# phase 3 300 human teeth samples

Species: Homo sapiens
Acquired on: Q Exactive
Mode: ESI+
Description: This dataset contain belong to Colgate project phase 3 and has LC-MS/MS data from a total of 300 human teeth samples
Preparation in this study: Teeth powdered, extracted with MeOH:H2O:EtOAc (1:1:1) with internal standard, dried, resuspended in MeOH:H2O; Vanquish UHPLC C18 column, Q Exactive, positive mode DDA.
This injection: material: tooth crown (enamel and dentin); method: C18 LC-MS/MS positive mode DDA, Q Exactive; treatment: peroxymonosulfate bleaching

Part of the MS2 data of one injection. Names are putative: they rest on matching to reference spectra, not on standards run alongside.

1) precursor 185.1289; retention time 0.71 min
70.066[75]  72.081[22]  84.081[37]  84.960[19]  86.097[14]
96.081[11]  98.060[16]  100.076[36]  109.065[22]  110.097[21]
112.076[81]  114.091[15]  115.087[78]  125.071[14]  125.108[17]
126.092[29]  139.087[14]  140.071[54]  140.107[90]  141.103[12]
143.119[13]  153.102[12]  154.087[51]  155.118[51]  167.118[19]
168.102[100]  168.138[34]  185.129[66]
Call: Composition C9H17N2O2+; not identified further. (p = 0.99).
Peak formulas, by exact mass: 70.066: C4H8N+; 72.081: C4H10N+; 84.081: C5H10N+; 86.097: C5H12N+ (loss of C4H5NO2); 96.081: C6H10N+ (loss of C3H7NO2); 98.060: C5H8NO+ (loss of C4H9NO); 100.076: C5H10NO+ (loss of C4H7NO); 109.065: C7H9O+ (loss of C2H8N2O); 110.097: C7H12N+ (loss of C2H5NO2); 112.076: C6H10NO+ (loss of C3H7NO); 114.091: C6H12NO+ (loss of C3H5NO); 115.087: C5H11N2O+ (loss of C4H6O); 125.071: C6H9N2O+ (loss of C3H8O); 125.108: C7H13N2+ (loss of C2H4O2); 126.092: C7H12NO+ (loss of C2H5NO); 139.087: C7H11N2O+ (loss of C2H6O); 140.071: C7H10NO2+ (loss of C2H7N); 140.107: C8H14NO+ (loss of CH3NO); 141.103: C7H13N2O+ (loss of C2H4O); 143.119: C7H15N2O+ (loss of C2H2O); 153.102: C8H13N2O+ (loss of CH4O); 154.087: C8H12NO2+ (loss of CH5N); 155.118: C8H15N2O+ (loss of CH2O); 167.118: C9H15N2O+ (loss of H2O); 168.102: C9H14NO2+ (loss of NH3); 185.129: C9H17N2O2+ precursor

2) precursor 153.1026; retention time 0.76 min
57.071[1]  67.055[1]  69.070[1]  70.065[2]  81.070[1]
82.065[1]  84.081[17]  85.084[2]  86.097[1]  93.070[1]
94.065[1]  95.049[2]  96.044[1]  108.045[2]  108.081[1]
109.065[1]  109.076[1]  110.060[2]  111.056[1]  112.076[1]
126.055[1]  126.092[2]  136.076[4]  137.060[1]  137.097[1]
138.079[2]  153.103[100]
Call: Composition C8H13N2O+; not identified further. (p = 1.00).
Peak formulas, by exact mass: 57.071: C4H9+ (loss of C4H4N2O); 67.055: C5H7+ (loss of C3H6N2O); 70.065: C4H8N+ (loss of C4H5NO); 84.081: C5H10N+ (loss of C3H3NO); 86.097: C5H12N+ (loss of C3HNO); 95.049: C6H7O+ (loss of C2H6N2); 96.044: C5H6NO+ (loss of C3H7N); 108.045: C6H6NO+ (loss of C2H7N); 108.081: C7H10N+ (loss of CH3NO); 109.065: C7H9O+ (loss of CH4N2); 109.076: C6H9N2+ (loss of C2H4O); 110.060: C6H8NO+ (loss of C2H5N); 111.056: C5H7N2O+ (loss of C3H6); 112.076: C6H10NO+ (loss of C2H3N); 126.092: C7H12NO+ (loss of HCN); 136.076: C8H10NO+ (loss of NH3); 138.079: C7H10N2O+•; 153.103: C8H13N2O+ precursor

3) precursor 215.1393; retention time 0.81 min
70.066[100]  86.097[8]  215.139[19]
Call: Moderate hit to H-Pro-Val-OH, CC(C)C(NC(=O)C1CCCN1)C(=O)O; C10H18N2O3 as [M+H]+. The formula is firmer than the structure. (Carboxylic acids and derivatives).
Peak formulas, by exact mass: 70.066: C4H8N+; 86.097: C5H12N+; 215.139: C10H19N2O3+ precursor

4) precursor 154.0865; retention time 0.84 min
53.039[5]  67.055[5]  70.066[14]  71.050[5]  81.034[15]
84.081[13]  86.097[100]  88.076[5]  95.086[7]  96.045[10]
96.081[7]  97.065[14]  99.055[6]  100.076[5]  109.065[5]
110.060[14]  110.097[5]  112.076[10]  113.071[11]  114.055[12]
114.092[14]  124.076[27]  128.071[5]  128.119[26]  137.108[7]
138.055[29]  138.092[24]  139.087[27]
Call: Composition C8H12NO2+; not identified further. (p = 0.95).
Peak formulas, by exact mass: 53.039: C4H5+; 67.055: C5H7+ (loss of C3H5NO2); 70.066: C4H8N+ (loss of C4H4O2); 71.050: C4H7O+ (loss of C4H5NO); 81.034: C5H5O+ (loss of C3H7NO); 84.081: C5H10N+ (loss of C3H2O2); 88.076: C4H10NO+ (loss of C4H2O); 95.086: C7H11+ (loss of CHNO2); 96.045: C5H6NO+ (loss of C3H6O); 96.081: C6H10N+ (loss of C2H2O2); 97.065: C6H9O+ (loss of C2H3NO); 100.076: C5H10NO+ (loss of C3H2O); 109.065: C7H9O+ (loss of CH3NO); 110.060: C6H8NO+ (loss of C2H4O); 110.097: C7H12N+ (loss of CO2); 112.076: C6H10NO+ (loss of C2H2O); 114.055: C5H8NO2+ (loss of C3H4); 124.076: C7H10NO+ (loss of CH2O); 128.071: C6H10NO2+ (loss of C2H2); 138.055: C7H8NO2+ (loss of CH4)

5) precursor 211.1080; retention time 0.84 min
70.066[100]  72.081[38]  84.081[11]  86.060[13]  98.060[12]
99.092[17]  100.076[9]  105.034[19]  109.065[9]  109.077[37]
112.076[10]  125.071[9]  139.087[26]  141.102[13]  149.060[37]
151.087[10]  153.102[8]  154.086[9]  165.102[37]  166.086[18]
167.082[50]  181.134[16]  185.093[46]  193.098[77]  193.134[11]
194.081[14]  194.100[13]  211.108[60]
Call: Likely formula C10H14N2O3 ([M+H]+, ion C10H15N2O3+). Class: Carboxylic acids and derivatives. (p = 0.88).
Peak formulas, by exact mass: 70.066: C4H8N+; 72.081: C4H10N+; 84.081: C5H10N+; 86.060: C4H8NO+; 98.060: C5H8NO+; 99.092: C5H11N2+; 100.076: C5H10NO+; 105.034: C7H5O+; 109.065: C7H9O+; 109.077: C6H9N2+; 112.076: C6H10NO+ (loss of C4H5NO2); 125.071: C6H9N2O+ (loss of C4H6O2); 139.087: C7H11N2O+ (loss of C3H4O2); 141.102: C7H13N2O+ (loss of C3H2O2); 149.060: C9H9O2+ (loss of CH6N2O); 151.087: C8H11N2O+ (loss of C2H4O2); 153.102: C8H13N2O+ (loss of C2H2O2); 154.086: C8H12NO2+ (loss of C2H3NO); 165.102: C9H13N2O+ (loss of CH2O2); 166.086: C9H12NO2+ (loss of CH3NO); 167.082: C8H11N2O2+ (loss of C2H4O); 185.093: C8H13N2O3+ (loss of C2H2); 193.098: C10H13N2O2+ (loss of H2O); 194.081: C10H12NO3+ (loss of NH3); 211.108: C10H15N2O3+ precursor

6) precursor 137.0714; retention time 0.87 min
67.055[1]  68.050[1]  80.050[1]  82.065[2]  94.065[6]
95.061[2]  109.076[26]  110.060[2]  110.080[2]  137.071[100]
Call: Composition C7H9N2O+; not identified further. (p = 1.00).
Peak formulas, by exact mass: 67.055: C5H7+ (loss of C2H2N2O); 68.050: C4H6N+ (loss of C3H3NO); 80.050: C5H6N+ (loss of C2H3NO); 82.065: C5H8N+ (loss of C2HNO); 94.065: C6H8N+ (loss of HNCO); 95.061: C5H7N2+ (loss of C2H2O); 109.076: C6H9N2+ (loss of CO); 110.060: C6H8NO+ (loss of HCN); 137.071: C7H9N2O+ precursor

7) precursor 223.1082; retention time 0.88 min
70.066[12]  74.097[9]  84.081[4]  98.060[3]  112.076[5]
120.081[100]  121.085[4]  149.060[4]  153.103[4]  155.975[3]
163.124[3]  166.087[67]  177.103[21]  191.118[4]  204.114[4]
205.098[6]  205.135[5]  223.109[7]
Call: [M+H]+ of C11H14N2O3. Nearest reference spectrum Glycyl-L-phenylalanine, NCC(=O)NC(Cc1ccccc1)C(=O)O; the fit is partial, so an isomer is as likely. Compound class: Organic acids and derivatives > Carboxylic acids and derivatives.
Peak formulas, by exact mass: 120.081: C8H10N+; 149.060: C9H9O2+ (loss of C2H6N2O); 166.087: C9H12NO2+ (loss of C2H3NO); 177.103: C10H13N2O+ (loss of CH2O2); 205.098: C11H13N2O2+ (loss of H2O); 223.109: C11H15N2O3+ precursor

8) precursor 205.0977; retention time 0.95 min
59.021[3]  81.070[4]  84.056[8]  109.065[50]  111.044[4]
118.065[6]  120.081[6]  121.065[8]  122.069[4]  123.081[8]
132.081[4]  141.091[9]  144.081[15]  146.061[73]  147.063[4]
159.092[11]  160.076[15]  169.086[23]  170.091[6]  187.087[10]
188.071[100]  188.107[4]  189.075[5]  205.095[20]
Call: Tentative: Tryptophan (C11H12N2O2, [M+H]+), NC(Cc1c[nH]c2ccccc12)C(=O)O, or a close isomer. Ambiguous: O=C(O)CNCc1c[nH]c2ccccc12 fits too. Belongs to Indoles and derivatives.
Peak formulas, by exact mass: 118.065: C8H8N+ (loss of C3H5NO2); 132.081: C9H10N+ (loss of C2H3NO2); 144.081: C10H10N+ (loss of CH3NO2); 146.061: C9H8NO+ (loss of C2H5NO); 159.092: C10H11N2+ (loss of CH2O2); 160.076: C10H10NO+ (loss of CH3NO); 188.071: C11H10NO2+ (loss of NH3)

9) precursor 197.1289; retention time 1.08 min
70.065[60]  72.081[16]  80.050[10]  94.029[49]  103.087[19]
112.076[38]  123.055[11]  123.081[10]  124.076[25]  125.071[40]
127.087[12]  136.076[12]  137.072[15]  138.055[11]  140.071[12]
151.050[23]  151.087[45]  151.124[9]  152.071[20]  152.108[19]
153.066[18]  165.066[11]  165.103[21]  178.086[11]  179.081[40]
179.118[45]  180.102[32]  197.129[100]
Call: Composition C10H17N2O2+; not identified further. (p = 0.98).
Peak formulas, by exact mass: 70.065: C4H8N+; 72.081: C4H10N+; 80.050: C5H6N+; 94.029: C5H4NO+; 103.087: C4H11N2O+ (loss of C6H6O); 112.076: C6H10NO+ (loss of C4H7NO); 123.055: C6H7N2O+ (loss of C4H10O); 124.076: C7H10NO+ (loss of C3H7NO); 125.071: C6H9N2O+ (loss of C4H8O); 127.087: C6H11N2O+ (loss of C4H6O); 136.076: C8H10NO+ (loss of C2H7NO); 137.072: C7H9N2O+ (loss of C3H8O); 138.055: C7H8NO2+ (loss of C3H9N); 140.071: C7H10NO2+ (loss of C3H7N); 151.087: C8H11N2O+ (loss of C2H6O); 151.124: C9H15N2+ (loss of CH2O2); 152.071: C8H10NO2+ (loss of C2H7N); 152.108: C9H14NO+ (loss of CH3NO); 153.066: C7H9N2O2+ (loss of C3H8); 165.103: C9H13N2O+ (loss of CH4O); 179.118: C10H15N2O+ (loss of H2O); 180.102: C10H14NO2+ (loss of NH3); 197.129: C10H17N2O2+ precursor

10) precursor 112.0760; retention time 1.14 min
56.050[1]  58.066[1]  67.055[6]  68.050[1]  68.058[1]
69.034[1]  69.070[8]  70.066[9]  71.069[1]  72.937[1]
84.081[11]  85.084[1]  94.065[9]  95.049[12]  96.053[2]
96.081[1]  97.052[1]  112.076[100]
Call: Composition C6H10NO+; not identified further. (p = 1.00).
Peak formulas, by exact mass: 56.050: C3H6N+ (loss of C3H4O); 58.066: C3H8N+ (loss of C3H2O); 67.055: C5H7+ (loss of CH3NO); 68.050: C4H6N+ (loss of C2H4O); 69.034: C4H5O+ (loss of C2H5N); 69.070: C5H9+ (loss of HNCO); 70.066: C4H8N+ (loss of C2H2O); 84.081: C5H10N+ (loss of CO); 94.065: C6H8N+ (loss of H2O); 95.049: C6H7O+ (loss of NH3); 112.076: C6H10NO+ precursor

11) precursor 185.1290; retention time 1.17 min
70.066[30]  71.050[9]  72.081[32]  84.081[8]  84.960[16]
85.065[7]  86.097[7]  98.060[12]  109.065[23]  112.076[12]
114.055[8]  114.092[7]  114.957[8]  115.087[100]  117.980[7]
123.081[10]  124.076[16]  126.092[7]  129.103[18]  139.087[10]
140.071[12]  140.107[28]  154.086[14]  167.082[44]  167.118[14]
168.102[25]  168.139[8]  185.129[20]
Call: Likely formula C9H16N2O2 ([M+H]+, ion C9H17N2O2+). (p = 0.95).
Peak formulas, by exact mass: 70.066: C4H8N+; 71.050: C4H7O+; 72.081: C4H10N+; 84.081: C5H10N+; 85.065: C5H9O+; 86.097: C5H12N+ (loss of C4H5NO2); 98.060: C5H8NO+ (loss of C4H9NO); 109.065: C7H9O+ (loss of C2H8N2O); 112.076: C6H10NO+ (loss of C3H7NO); 114.055: C5H8NO2+ (loss of C4H9N); 114.092: C6H12NO+ (loss of C3H5NO); 115.087: C5H11N2O+ (loss of C4H6O); 124.076: C7H10NO+ (loss of C2H7NO); 126.092: C7H12NO+ (loss of C2H5NO); 129.103: C6H13N2O+ (loss of C3H4O); 139.087: C7H11N2O+ (loss of C2H6O); 140.071: C7H10NO2+ (loss of C2H7N); 140.107: C8H14NO+ (loss of CH3NO); 154.086: C8H12NO2+ (loss of CH5N); 167.118: C9H15N2O+ (loss of H2O); 168.102: C9H14NO2+ (loss of NH3); 185.129: C9H17N2O2+ precursor

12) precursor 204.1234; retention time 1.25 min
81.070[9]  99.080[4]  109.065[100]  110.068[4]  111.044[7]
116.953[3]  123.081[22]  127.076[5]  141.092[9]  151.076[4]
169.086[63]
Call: Composition C9H18NO4+; not identified further. Class: Lactones. (p = 1.00).
Peak formulas, by exact mass: 81.070: C6H9+; 109.065: C7H9O+ (loss of C2H9NO3); 111.044: C6H7O2+ (loss of C3H11NO2); 127.076: C7H11O2+ (loss of C2H7NO2); 141.092: C8H13O2+ (loss of CH5NO2); 151.076: C9H11O2+ (loss of 2 H2O + NH3); 169.086: C9H13O3+ (loss of H2O + NH3)

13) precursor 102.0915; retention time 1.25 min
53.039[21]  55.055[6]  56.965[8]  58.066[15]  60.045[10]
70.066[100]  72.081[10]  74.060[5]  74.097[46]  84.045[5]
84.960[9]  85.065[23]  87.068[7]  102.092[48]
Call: Composition C5H12NO+; not identified further. (p = 1.00).
Peak formulas, by exact mass: 53.039: C4H5+ (loss of CH7NO); 55.055: C4H7+ (loss of CH5NO); 58.066: C3H8N+ (loss of C2H4O); 60.045: C2H6NO+ (loss of C3H6); 70.066: C4H8N+ (loss of CH4O); 72.081: C4H10N+ (loss of CH2O); 74.060: C3H8NO+ (loss of C2H4); 74.097: C4H12N+ (loss of CO); 85.065: C5H9O+ (loss of NH3); 102.092: C5H12NO+ precursor

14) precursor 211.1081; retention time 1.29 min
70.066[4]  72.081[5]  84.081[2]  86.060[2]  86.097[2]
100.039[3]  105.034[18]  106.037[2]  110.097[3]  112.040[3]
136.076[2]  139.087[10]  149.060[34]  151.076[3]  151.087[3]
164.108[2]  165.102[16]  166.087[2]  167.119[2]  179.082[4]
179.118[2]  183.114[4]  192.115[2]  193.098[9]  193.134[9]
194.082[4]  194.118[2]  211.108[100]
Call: Likely formula C10H14N2O3 ([M+H]+, ion C10H15N2O3+). (p = 0.71).
Peak formulas, by exact mass: 70.066: C4H8N+; 72.081: C4H10N+; 84.081: C5H10N+; 86.060: C4H8NO+; 86.097: C5H12N+; 100.039: C4H6NO2+; 105.034: C7H5O+; 110.097: C7H12N+; 112.040: C5H6NO2+ (loss of C5H9NO); 136.076: C8H10NO+ (loss of C2H5NO2); 139.087: C7H11N2O+ (loss of C3H4O2); 149.060: C9H9O2+ (loss of CH6N2O); 151.076: C9H11O2+ (loss of CH4N2O); 151.087: C8H11N2O+ (loss of C2H4O2); 165.102: C9H13N2O+ (loss of CH2O2); 166.087: C9H12NO2+ (loss of CH3NO); 167.119: C9H15N2O+ (loss of CO2); 179.082: C9H11N2O2+ (loss of CH4O); 183.114: C9H15N2O2+ (loss of CO); 193.098: C10H13N2O2+ (loss of H2O); 194.082: C10H12NO3+ (loss of NH3); 211.108: C10H15N2O3+ precursor

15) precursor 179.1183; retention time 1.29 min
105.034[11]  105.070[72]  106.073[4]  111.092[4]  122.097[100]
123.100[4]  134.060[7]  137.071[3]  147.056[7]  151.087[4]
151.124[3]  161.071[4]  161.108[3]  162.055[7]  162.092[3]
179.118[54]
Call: Composition C10H15N2O+; not identified further. Class: Carboxylic acids and derivatives. (p = 1.00).
Peak formulas, by exact mass: 105.034: C7H5O+ (loss of C3H10N2); 105.070: C8H9+ (loss of C2H6N2O); 122.097: C8H12N+ (loss of C2H3NO); 134.060: C8H8NO+ (loss of C2H7N); 151.087: C8H11N2O+ (loss of C2H4); 179.118: C10H15N2O+ precursor

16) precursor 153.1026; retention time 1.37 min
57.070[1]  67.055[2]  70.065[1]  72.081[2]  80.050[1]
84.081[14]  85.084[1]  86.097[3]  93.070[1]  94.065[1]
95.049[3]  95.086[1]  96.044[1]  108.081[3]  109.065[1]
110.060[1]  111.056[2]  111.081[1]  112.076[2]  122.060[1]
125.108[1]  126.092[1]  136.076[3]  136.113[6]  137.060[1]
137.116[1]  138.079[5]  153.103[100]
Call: Likely formula C8H12N2O ([M+H]+, ion C8H13N2O+). (p = 0.95).
Peak formulas, by exact mass: 57.070: C4H9+ (loss of C4H4N2O); 67.055: C5H7+ (loss of C3H6N2O); 70.065: C4H8N+ (loss of C4H5NO); 72.081: C4H10N+ (loss of C4H3NO); 80.050: C5H6N+ (loss of C3H7NO); 84.081: C5H10N+ (loss of C3H3NO); 86.097: C5H12N+ (loss of C3HNO); 93.070: C7H9+ (loss of CH4N2O); 94.065: C6H8N+ (loss of C2H5NO); 95.049: C6H7O+ (loss of C2H6N2); 95.086: C7H11+ (loss of CH2N2O); 96.044: C5H6NO+ (loss of C3H7N); 108.081: C7H10N+ (loss of CH3NO); 109.065: C7H9O+ (loss of CH4N2); 110.060: C6H8NO+ (loss of C2H5N); 111.056: C5H7N2O+ (loss of C3H6); 111.081: C7H11O+ (loss of CH2N2); 112.076: C6H10NO+ (loss of C2H3N); 122.060: C7H8NO+ (loss of CH5N); 125.108: C7H13N2+ (loss of CO); 126.092: C7H12NO+ (loss of HCN); 136.076: C8H10NO+ (loss of NH3); 138.079: C7H10N2O+•; 153.103: C8H13N2O+ precursor

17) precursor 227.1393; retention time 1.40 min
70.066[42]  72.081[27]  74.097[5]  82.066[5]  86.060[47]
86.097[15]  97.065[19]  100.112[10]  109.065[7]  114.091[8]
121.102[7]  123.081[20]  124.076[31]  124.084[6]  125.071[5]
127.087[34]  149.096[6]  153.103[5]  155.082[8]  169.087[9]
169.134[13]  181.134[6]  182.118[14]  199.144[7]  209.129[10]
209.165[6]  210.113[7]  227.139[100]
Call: Likely formula C11H18N2O3 ([M+H]+, ion C11H19N2O3+). Class: Carboxylic acids and derivatives. (p = 0.89).
Peak formulas, by exact mass: 70.066: C4H8N+; 72.081: C4H10N+; 74.097: C4H12N+; 82.066: C5H8N+; 86.060: C4H8NO+; 86.097: C5H12N+; 97.065: C6H9O+; 100.112: C6H14N+; 109.065: C7H9O+; 114.091: C6H12NO+; 121.102: C9H13+; 124.076: C7H10NO+; 125.071: C6H9N2O+; 127.087: C6H11N2O+; 149.096: C10H13O+ (loss of CH6N2O2); 153.103: C8H13N2O+ (loss of C3H6O2); 155.082: C7H11N2O2+ (loss of C4H8O); 169.087: C9H13O3+ (loss of C2H6N2); 169.134: C9H17N2O+ (loss of C2H2O2); 181.134: C10H17N2O+ (loss of CH2O2); 182.118: C10H16NO2+ (loss of CH3NO); 199.144: C10H19N2O2+ (loss of CO); 209.129: C11H17N2O2+ (loss of H2O); 210.113: C11H16NO3+ (loss of NH3); 227.139: C11H19N2O3+ precursor

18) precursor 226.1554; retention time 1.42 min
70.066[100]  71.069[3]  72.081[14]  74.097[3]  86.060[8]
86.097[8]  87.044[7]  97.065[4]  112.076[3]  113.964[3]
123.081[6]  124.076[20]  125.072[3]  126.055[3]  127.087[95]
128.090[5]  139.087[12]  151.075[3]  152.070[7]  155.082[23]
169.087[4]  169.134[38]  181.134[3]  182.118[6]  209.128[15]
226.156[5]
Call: Composition C11H20N3O2+; not identified further. Class: Carboxylic acids and derivatives. (p = 1.00).
Peak formulas, by exact mass: 70.066: C4H8N+; 72.081: C4H10N+; 86.060: C4H8NO+; 86.097: C5H12N+; 87.044: C4H7O2+; 124.076: C7H10NO+; 127.087: C6H11N2O+ (loss of C5H9NO); 139.087: C7H11N2O+ (loss of C4H9NO); 152.070: C8H10NO2+ (loss of C3H10N2); 155.082: C7H11N2O2+ (loss of C4H9N); 169.134: C9H17N2O+ (loss of C2H3NO); 182.118: C10H16NO2+ (loss of CH4N2); 209.128: C11H17N2O2+ (loss of NH3); 226.156: C11H20N3O2+ precursor

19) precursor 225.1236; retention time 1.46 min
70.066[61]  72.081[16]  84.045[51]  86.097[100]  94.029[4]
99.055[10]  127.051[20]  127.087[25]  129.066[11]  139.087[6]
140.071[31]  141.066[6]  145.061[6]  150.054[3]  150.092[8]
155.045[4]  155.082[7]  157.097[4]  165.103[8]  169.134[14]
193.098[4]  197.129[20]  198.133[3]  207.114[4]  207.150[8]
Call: Composition C11H17N2O3+; not identified further. (p = 0.99).
Peak formulas, by exact mass: 70.066: C4H8N+; 72.081: C4H10N+; 84.045: C4H6NO+; 86.097: C5H12N+; 94.029: C5H4NO+; 99.055: C4H7N2O+; 127.051: C5H7N2O2+ (loss of C6H10O); 127.087: C6H11N2O+ (loss of C5H6O2); 129.066: C5H9N2O2+ (loss of C6H8O); 139.087: C7H11N2O+ (loss of C4H6O2); 140.071: C7H10NO2+ (loss of C4H7NO); 141.066: C6H9N2O2+ (loss of C5H8O); 145.061: C5H9N2O3+ (loss of C6H8); 150.092: C9H12NO+ (loss of C2H5NO2); 155.045: C6H7N2O3+ (loss of C5H10); 155.082: C7H11N2O2+ (loss of C4H6O); 157.097: C7H13N2O2+ (loss of C4H4O); 165.103: C9H13N2O+ (loss of C2H4O2); 169.134: C9H17N2O+ (loss of C2O2); 197.129: C10H17N2O2+ (loss of CO); 207.114: C11H15N2O2+ (loss of H2O)

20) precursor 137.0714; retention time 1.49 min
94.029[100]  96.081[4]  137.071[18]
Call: Composition C7H9N2O+; not identified further. (p = 0.98).
Peak formulas, by exact mass: 94.029: C5H4NO+ (loss of C2H5N); 137.071: C7H9N2O+ precursor

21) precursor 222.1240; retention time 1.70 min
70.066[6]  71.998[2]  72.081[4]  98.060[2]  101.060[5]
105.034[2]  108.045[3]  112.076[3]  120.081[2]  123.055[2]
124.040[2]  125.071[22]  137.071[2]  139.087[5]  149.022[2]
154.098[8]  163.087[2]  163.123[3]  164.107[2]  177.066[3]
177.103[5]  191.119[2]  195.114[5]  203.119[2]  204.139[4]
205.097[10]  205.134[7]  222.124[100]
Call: Composition C11H16N3O2+; not identified further. (p = 0.97).
Peak formulas, by exact mass: 70.066: C4H8N+; 72.081: C4H10N+; 98.060: C5H8NO+; 101.060: C5H9O2+; 105.034: C7H5O+; 108.045: C6H6NO+; 112.076: C6H10NO+; 120.081: C8H10N+; 123.055: C6H7N2O+ (loss of C5H9NO); 124.040: C6H6NO2+ (loss of C5H10N2); 125.071: C6H9N2O+ (loss of C5H7NO); 137.071: C7H9N2O+ (loss of C4H7NO); 139.087: C7H11N2O+ (loss of C4H5NO); 154.098: C7H12N3O+ (loss of C4H4O); 163.087: C9H11N2O+ (loss of C2H5NO); 163.123: C10H15N2+ (loss of CHNO2); 164.107: C10H14NO+ (loss of CH2N2O); 177.066: C9H9N2O2+ (loss of C2H7N); 177.103: C10H13N2O+ (loss of CH3NO); 195.114: C10H15N2O2+ (loss of HCN); 205.097: C11H13N2O2+ (loss of NH3); 222.124: C11H16N3O2+ precursor

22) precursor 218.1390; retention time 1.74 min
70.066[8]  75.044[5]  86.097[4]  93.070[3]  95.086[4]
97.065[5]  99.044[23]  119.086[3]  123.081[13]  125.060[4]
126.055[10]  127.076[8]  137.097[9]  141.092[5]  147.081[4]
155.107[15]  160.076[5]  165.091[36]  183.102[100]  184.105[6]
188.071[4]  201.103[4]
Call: Likely formula C10H16O4 ([M+NH4]+, ion C10H20NO4+). (p = 0.97).
Possible structures for C10H16O4 [M+NH4]+ (probability): 6,9-dioxo-decanoic acid, CC(=O)CCC(=O)CCCCC(=O)O: 0.17; not listed: 0.83
Peak formulas, by exact mass: 75.044: C3H7O2+; 97.065: C6H9O+; 99.044: C5H7O2+; 125.060: C7H9O2+ (loss of C3H11NO2); 127.076: C7H11O2+ (loss of C3H9NO2); 137.097: C9H13O+ (loss of CH7NO3); 141.092: C8H13O2+ (loss of C2H7NO2); 147.081: C10H11O+ (loss of H9NO3); 155.107: C9H15O2+ (loss of CH5NO2); 165.091: C10H13O2+ (loss of 2 H2O + NH3); 183.102: C10H15O3+ (loss of H2O + NH3)
